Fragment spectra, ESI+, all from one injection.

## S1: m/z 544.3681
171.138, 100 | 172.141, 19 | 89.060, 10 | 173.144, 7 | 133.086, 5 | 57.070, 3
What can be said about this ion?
Likely formula C25H50O11 ([M+NH4]+, ion C25H54NO11+). Likely class: Glycerolipids. Confidence 0.98. tR 5.2 min.
Possible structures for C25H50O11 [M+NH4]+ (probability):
- CCCCCCCC(=O)OCCOCCOCCOCC(O)COCCOCCOCCOCCO (in silico): 14%
- CCCCCCCC(=O)OCCOCC(O)COCCOCCOCCOCCOCCOCCO (in silico): 4%
- CCCCCCCC(=O)OCCOCCOCCOCCOCC(O)COCCOCCOCCO (in silico): 3%
- not listed: 79%

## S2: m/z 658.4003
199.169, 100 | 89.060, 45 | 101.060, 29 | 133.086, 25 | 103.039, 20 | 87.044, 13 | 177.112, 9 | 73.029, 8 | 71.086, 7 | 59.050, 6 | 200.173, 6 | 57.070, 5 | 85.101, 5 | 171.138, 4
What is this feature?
Likely formula C30H56O14 ([M+NH4]+, ion C30H60NO14+). Likely class: Carboxylic acids and derivatives. Confidence 0.95. tR 6.0 min.

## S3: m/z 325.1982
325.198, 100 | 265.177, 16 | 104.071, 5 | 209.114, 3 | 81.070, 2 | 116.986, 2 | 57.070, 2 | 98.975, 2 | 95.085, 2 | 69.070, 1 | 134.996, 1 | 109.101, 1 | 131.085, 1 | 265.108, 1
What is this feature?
Likely formula C16H30O5 ([M+Na]+, ion C16H30NaO5+). This ion alone may not settle the call. Confidence 0.90. tR 6.0 min.

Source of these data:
Sample origin: Homo sapiens
Acquired on: Q Exactive
Study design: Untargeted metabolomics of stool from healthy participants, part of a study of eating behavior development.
Sample metadata: material: stool; method: C18 RP-UHPLC, Q Exactive, positive mode; clinical group: healthy; extract: ethanol-water (9:1)
Title: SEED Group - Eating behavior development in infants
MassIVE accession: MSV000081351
